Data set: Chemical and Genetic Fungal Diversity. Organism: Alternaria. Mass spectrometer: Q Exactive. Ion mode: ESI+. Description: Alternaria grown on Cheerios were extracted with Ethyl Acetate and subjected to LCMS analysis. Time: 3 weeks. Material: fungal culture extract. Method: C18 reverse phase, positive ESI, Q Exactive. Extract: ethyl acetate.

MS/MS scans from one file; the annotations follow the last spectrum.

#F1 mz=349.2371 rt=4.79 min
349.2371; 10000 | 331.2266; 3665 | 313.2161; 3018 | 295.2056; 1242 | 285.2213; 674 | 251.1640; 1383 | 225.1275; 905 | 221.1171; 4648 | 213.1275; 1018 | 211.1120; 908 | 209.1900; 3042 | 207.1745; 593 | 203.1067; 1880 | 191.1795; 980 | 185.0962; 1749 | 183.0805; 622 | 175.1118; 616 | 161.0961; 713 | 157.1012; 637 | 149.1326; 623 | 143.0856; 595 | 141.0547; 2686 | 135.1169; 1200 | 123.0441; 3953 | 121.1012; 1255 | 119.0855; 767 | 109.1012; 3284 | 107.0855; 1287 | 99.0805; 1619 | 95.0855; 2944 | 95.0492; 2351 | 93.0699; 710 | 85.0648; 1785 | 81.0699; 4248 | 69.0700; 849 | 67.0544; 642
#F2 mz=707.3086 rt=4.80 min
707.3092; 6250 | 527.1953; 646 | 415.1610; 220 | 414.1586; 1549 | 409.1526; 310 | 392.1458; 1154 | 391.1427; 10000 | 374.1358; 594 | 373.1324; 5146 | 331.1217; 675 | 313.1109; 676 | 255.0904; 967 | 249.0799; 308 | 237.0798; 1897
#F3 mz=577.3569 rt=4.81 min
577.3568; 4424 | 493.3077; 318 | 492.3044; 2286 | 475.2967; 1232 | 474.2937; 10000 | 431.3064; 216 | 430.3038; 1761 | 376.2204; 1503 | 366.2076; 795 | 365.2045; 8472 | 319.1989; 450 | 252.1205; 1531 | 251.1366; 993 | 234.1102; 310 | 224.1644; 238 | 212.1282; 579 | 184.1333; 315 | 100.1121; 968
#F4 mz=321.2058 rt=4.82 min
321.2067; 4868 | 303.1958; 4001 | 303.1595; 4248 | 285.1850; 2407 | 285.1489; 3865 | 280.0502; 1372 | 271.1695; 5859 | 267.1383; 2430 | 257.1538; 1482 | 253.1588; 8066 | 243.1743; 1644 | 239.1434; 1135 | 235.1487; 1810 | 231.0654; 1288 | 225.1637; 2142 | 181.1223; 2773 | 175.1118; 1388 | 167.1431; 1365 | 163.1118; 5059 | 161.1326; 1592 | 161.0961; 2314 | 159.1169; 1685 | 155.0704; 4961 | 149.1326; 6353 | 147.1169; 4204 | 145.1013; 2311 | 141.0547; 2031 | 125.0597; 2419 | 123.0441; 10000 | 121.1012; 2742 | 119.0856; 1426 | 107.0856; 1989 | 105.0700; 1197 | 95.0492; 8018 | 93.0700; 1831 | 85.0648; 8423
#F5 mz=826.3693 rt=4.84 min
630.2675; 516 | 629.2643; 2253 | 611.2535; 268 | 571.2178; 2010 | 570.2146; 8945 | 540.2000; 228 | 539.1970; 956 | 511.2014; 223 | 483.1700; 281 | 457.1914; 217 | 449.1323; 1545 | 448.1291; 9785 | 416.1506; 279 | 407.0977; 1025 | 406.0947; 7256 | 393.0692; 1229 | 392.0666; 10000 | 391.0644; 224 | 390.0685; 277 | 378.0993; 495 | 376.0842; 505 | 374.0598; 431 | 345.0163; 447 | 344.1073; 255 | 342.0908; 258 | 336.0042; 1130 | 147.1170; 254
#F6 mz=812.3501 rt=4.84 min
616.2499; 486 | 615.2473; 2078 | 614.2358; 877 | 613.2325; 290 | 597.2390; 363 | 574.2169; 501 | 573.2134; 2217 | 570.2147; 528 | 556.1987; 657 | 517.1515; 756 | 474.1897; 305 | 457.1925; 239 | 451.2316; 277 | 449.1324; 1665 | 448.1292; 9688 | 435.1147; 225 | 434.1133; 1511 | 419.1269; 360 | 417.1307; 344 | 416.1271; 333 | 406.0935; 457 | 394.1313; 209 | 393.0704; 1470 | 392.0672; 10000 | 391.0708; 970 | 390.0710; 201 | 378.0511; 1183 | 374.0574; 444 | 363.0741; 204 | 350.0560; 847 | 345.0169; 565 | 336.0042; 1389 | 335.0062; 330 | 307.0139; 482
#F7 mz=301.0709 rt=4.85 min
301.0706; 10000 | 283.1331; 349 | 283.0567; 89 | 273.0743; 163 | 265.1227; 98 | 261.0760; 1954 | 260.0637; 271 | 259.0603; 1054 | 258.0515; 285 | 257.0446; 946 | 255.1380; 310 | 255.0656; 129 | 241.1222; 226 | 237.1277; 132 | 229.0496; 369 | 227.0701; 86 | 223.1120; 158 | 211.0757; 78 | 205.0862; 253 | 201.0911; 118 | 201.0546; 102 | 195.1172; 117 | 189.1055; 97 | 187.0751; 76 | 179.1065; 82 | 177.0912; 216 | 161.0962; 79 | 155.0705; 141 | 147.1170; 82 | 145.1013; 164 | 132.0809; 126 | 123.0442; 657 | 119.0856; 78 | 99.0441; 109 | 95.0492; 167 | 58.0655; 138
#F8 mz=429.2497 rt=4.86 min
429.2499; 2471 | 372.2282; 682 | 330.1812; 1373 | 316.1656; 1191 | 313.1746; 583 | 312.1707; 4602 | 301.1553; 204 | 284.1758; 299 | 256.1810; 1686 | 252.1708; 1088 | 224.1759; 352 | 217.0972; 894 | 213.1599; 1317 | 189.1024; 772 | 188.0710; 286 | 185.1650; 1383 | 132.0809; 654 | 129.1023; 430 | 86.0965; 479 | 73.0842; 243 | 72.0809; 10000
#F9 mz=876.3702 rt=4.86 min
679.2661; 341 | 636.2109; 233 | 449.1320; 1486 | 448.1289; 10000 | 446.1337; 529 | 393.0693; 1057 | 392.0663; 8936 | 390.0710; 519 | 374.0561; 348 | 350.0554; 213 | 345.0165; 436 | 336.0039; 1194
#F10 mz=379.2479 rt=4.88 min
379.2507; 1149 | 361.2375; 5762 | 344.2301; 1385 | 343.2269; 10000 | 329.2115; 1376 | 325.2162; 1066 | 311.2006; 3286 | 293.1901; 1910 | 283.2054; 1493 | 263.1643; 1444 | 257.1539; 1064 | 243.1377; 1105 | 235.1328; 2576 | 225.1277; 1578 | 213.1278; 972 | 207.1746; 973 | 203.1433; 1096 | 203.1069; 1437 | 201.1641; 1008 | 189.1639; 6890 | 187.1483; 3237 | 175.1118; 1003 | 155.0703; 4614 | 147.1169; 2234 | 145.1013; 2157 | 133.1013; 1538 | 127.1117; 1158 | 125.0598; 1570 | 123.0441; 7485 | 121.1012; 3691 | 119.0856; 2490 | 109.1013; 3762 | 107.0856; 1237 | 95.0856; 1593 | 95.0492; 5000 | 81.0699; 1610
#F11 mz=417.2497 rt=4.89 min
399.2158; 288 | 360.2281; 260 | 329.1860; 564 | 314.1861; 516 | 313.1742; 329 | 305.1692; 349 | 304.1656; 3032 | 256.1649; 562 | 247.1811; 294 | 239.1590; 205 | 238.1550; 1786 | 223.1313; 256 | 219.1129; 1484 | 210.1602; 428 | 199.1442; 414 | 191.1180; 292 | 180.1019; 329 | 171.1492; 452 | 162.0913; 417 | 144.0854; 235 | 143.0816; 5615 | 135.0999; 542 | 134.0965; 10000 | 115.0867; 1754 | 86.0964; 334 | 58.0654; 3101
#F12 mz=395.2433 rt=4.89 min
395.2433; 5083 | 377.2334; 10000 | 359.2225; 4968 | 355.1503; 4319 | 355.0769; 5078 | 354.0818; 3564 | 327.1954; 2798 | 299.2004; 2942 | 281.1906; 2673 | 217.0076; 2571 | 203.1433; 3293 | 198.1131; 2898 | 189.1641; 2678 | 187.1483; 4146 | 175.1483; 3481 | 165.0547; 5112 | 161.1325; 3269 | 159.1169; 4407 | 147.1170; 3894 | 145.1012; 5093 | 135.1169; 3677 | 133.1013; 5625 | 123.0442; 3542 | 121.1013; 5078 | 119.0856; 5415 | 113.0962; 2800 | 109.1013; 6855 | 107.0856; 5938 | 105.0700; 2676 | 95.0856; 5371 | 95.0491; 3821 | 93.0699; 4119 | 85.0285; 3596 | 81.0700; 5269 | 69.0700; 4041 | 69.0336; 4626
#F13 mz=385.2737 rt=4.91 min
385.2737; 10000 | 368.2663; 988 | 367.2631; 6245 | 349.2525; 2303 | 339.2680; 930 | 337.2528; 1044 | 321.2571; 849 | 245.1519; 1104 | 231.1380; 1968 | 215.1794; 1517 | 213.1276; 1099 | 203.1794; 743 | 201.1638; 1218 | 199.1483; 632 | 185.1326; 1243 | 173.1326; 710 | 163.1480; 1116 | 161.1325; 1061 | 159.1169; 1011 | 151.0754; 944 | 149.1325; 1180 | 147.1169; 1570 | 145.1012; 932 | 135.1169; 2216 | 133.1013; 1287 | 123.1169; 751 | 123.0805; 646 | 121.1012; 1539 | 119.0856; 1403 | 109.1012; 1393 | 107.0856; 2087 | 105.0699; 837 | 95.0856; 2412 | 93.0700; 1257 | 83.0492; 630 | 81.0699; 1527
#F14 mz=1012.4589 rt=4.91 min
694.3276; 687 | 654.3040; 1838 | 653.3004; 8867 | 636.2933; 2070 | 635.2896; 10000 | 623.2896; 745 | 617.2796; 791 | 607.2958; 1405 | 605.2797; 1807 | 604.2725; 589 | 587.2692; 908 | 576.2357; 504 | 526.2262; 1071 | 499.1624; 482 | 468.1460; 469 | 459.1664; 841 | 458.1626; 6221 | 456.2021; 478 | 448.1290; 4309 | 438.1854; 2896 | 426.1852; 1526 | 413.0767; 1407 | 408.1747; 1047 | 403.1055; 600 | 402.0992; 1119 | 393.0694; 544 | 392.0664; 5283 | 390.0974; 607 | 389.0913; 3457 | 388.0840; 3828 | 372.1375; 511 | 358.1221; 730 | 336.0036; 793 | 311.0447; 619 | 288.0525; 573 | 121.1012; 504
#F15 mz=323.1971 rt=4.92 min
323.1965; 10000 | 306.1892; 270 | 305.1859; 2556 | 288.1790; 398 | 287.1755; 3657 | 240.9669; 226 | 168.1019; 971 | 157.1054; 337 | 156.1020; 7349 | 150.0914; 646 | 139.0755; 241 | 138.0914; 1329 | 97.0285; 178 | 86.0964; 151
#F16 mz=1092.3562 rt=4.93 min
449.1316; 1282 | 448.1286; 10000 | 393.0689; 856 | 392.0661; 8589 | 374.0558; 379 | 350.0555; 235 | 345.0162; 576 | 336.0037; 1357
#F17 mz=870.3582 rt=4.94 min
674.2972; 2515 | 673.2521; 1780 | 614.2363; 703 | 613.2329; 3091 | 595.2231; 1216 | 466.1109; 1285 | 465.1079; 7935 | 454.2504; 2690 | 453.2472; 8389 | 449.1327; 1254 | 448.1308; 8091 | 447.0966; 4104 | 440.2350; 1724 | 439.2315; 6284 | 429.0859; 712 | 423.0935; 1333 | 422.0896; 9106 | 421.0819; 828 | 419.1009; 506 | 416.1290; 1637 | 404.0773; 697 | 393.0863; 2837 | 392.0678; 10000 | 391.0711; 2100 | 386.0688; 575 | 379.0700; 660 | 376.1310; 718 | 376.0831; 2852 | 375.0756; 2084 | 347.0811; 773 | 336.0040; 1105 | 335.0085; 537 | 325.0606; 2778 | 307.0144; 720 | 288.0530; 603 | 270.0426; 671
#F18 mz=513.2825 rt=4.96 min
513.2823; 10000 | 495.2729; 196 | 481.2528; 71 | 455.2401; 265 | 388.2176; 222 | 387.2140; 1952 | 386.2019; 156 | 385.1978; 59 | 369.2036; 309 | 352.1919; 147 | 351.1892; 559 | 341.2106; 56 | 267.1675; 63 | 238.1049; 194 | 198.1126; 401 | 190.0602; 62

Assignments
F1 (349.2371): Ion formula C21H33O4+; adduct and structure open. Likely class: Prenol lipids.
Assigned peaks: 67.0544 C5H7+; 69.0700 C5H9+; 81.0699 C6H9+; 85.0648 C5H9O+; 93.0699 C7H9+; 95.0492 C6H7O+; 95.0855 C7H11+; 99.0805 C6H11O+; 107.0855 C8H11+; 109.1012 C8H13+; 119.0855 C9H11+; 121.1012 C9H13+; 123.0441 C7H7O2+; 135.1169 C10H15+; 141.0547 C7H9O3+; 143.0856 C11H11+; 149.1326 C11H17+; 157.1012 C12H13+; 161.0961 C11H13O+; 175.1118 C12H15O+; 183.0805 C13H11O+; 185.0962 C13H13O+; 191.1795 C14H23+; 203.1067 C13H15O2+; 207.1745 C14H23O+; 209.1900 C14H25O+; 221.1171 C13H17O3+; 251.1640 C15H23O3+; 285.2213 C20H29O+; 295.2056 C21H27O+; 313.2161 C21H29O2+; 331.2266 C21H31O3+; 349.2371 C21H33O4+ (precursor)
F2 (707.3086): No annotation.
F3 (577.3569): Likely formula C28H50N4O7 ([M+Na]+, ion C28H50N4NaO7+). (p = 0.94).
Assigned peaks: 100.1121 C6H14N+; 212.1282 C11H18NO3+; 251.1366 C11H20N2NaO3+; 252.1205 C11H19NNaO4+; 376.2204 C18H31N3NaO4+; 430.3038 C23H41N3NaO3+; 474.2937 C24H41N3NaO5+; 492.3044 C24H43N3NaO6+; 577.3568 C28H50N4NaO7+ (precursor)
F4 (321.2058): Ion formula C19H29O4+; adduct and structure open. (p = 1.00).
Assigned peaks: 85.0648 C5H9O+; 93.0700 C7H9+; 95.0492 C6H7O+; 105.0700 C8H9+; 107.0856 C8H11+; 119.0856 C9H11+; 121.1012 C9H13+; 123.0441 C7H7O2+; 125.0597 C7H9O2+; 141.0547 C7H9O3+; 145.1013 C11H13+; 147.1169 C11H15+; 149.1326 C11H17+; 155.0704 C8H11O3+; 159.1169 C12H15+; 161.0961 C11H13O+; 161.1326 C12H17+; 163.1118 C11H15O+; 167.1431 C11H19O+; 175.1118 C12H15O+; 181.1223 C11H17O2+; 225.1637 C17H21+; 235.1487 C18H19+; 239.1434 C17H19O+; 243.1743 C17H23O+; 253.1588 C18H21O+; 257.1538 C17H21O2+; 271.1695 C18H23O2+; 285.1850 C19H25O2+; 303.1958 C19H27O3+; 321.2067 C19H29O4+ (precursor)
F5 (826.3693): No confident match or formula.
F6 (812.3501): No confident match or formula.
F7 (301.0709): Ion formula C16H13O6+; adduct and structure open. (p = 1.00).
Assigned peaks: 95.0492 C6H7O+; 99.0441 C5H7O2+; 123.0442 C7H7O2+; 201.0546 C12H9O3+; 201.0911 C13H13O2+; 227.0701 C14H11O3+; 229.0496 C13H9O4+; 255.0656 C15H11O4+; 257.0446 C14H9O5+; 258.0515 C14H10O5+•; 259.0603 C14H11O5+; 301.0706 C16H13O6+ (precursor)
F8 (429.2497): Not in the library, but it fragments like Tentoxin (CC(C)CC1NC(=O)C(C)N(C)C(=O)CNC(=O)C(=Cc2ccccc2)N(C)C1=O) offset by +14.0157 = +CH2. Likely C23H32N4O4, observed as [M+H]+. The link is tentative.
Assigned peaks: 72.0809 C4H10N+; 86.0965 C5H12N+; 129.1023 C6H13N2O+; 132.0809 C9H10N+; 185.1650 C10H21N2O+; 188.0710 C11H10NO2+; 189.1024 C11H13N2O+; 213.1599 C11H21N2O2+; 217.0972 C12H13N2O2+; 224.1759 C12H22N3O+; 252.1708 C13H22N3O2+; 256.1810 C16H22N3+; 284.1758 C17H22N3O+; 301.1553 C17H21N2O3+; 312.1707 C18H22N3O2+; 316.1656 C17H22N3O3+; 330.1812 C18H24N3O3+; 372.2282 C21H30N3O3+; 429.2499 C23H33N4O4+ (precursor)
F9 (876.3702): Not annotated.
F10 (379.2479): Ion formula C22H35O5+; adduct and structure open.
Assigned peaks: 81.0699 C6H9+; 95.0492 C6H7O+; 95.0856 C7H11+; 107.0856 C8H11+; 109.1013 C8H13+; 119.0856 C9H11+; 121.1012 C9H13+; 123.0441 C7H7O2+; 125.0598 C7H9O2+; 127.1117 C8H15O+; 133.1013 C10H13+; 145.1013 C11H13+; 147.1169 C11H15+; 155.0703 C8H11O3+; 175.1118 C12H15O+; 187.1483 C14H19+; 189.1639 C14H21+; 201.1641 C15H21+; 203.1069 C13H15O2+; 203.1433 C14H19O+; 207.1746 C14H23O+; 235.1328 C14H19O3+; 263.1643 C16H23O3+; 283.2054 C20H27O+; 293.1901 C21H25O+; 311.2006 C21H27O2+; 325.2162 C22H29O2+; 329.2115 C21H29O3+; 343.2269 C22H31O3+; 361.2375 C22H33O4+; 379.2507 C22H35O5+ (precursor)
F11 (417.2497): Likely formula C22H32N4O4 ([M+H]+, ion C22H33N4O4+). Likely class: Carboxylic acids and derivatives.
Ranked candidates for C22H32N4O4 [M+H]+: CC(C)CC1N=C(O)C(C)N(C)C(=O)CN=C(O)C(Cc2ccccc2)N(C)C1=O, p=0.14; CC(C)CC1NC(=O)C(Cc2ccccc2)N(C)C(=O)CNC(=O)C(C)N(C)C1=O (in silico), p=0.03; not listed, p=0.83
Assigned peaks: 58.0654 C3H8N+; 115.0867 C5H11N2O+; 134.0965 C9H12N+; 143.0816 C6H11N2O2+; 162.0913 C10H12NO+; 171.1492 C9H19N2O+; 199.1442 C10H19N2O2+; 210.1602 C11H20N3O+; 219.1129 C12H15N2O2+; 238.1550 C12H20N3O2+; 256.1649 C12H22N3O3+; 304.1656 C16H22N3O3+; 314.1861 C18H24N3O2+; 329.1860 C19H25N2O3+
F12 (395.2433): Tentative composition C22H35O6+.
Assigned peaks: 69.0336 C4H5O+; 69.0700 C5H9+; 81.0700 C6H9+; 85.0285 C4H5O2+; 93.0699 C7H9+; 95.0491 C6H7O+; 95.0856 C7H11+; 105.0700 C8H9+; 107.0856 C8H11+; 109.1013 C8H13+; 113.0962 C7H13O+; 119.0856 C9H11+; 121.1013 C9H13+; 123.0442 C7H7O2+; 133.1013 C10H13+; 135.1169 C10H15+; 145.1012 C11H13+; 147.1170 C11H15+; 159.1169 C12H15+; 161.1325 C12H17+; 165.0547 C9H9O3+; 175.1483 C13H19+; 187.1483 C14H19+; 189.1641 C14H21+; 203.1433 C14H19O+; 281.1906 C20H25O+; 299.2004 C20H27O2+; 327.1954 C21H27O3+; 359.2225 C22H31O4+; 377.2334 C22H33O5+; 395.2433 C22H35O6+ (precursor)
F13 (385.2737): Ion formula C25H37O3+; adduct and structure open. (p = 1.00).
Assigned peaks: 81.0699 C6H9+; 83.0492 C5H7O+; 93.0700 C7H9+; 95.0856 C7H11+; 105.0699 C8H9+; 107.0856 C8H11+; 109.1012 C8H13+; 119.0856 C9H11+; 121.1012 C9H13+; 123.0805 C8H11O+; 123.1169 C9H15+; 133.1013 C10H13+; 135.1169 C10H15+; 145.1012 C11H13+; 147.1169 C11H15+; 149.1325 C11H17+; 151.0754 C9H11O2+; 159.1169 C12H15+; 161.1325 C12H17+; 163.1480 C12H19+; 173.1326 C13H17+; 185.1326 C14H17+; 199.1483 C15H19+; 201.1638 C15H21+; 203.1794 C15H23+; 213.1276 C15H17O+; 215.1794 C16H23+; 231.1380 C15H19O2+; 321.2571 C24H33+; 337.2528 C24H33O+; 339.2680 C24H35O+; 349.2525 C25H33O+; 367.2631 C25H35O2+; 385.2737 C25H37O3+ (precursor)
F14 (1012.4589): No confident match or formula.
F15 (323.1971): Tentative composition C17H27N2O4+. (p = 0.82).
Assigned peaks: 138.0914 C8H12NO+; 150.0914 C9H12NO+; 156.1020 C8H14NO2+; 168.1019 C9H14NO2+; 287.1755 C17H23N2O2+; 305.1859 C17H25N2O3+; 323.1965 C17H27N2O4+ (precursor)
F16 (1092.3562): Unassigned.
F17 (870.3582): No annotation.
F18 (513.2825): Likely formula C28H42O7 ([M+Na]+, ion C28H42NaO7+).
Assigned peaks: 369.2036 C21H30NaO4+; 387.2140 C21H32NaO5+; 455.2401 C25H36NaO6+; 495.2729 C28H40NaO6+; 513.2823 C28H42NaO7+ (precursor)
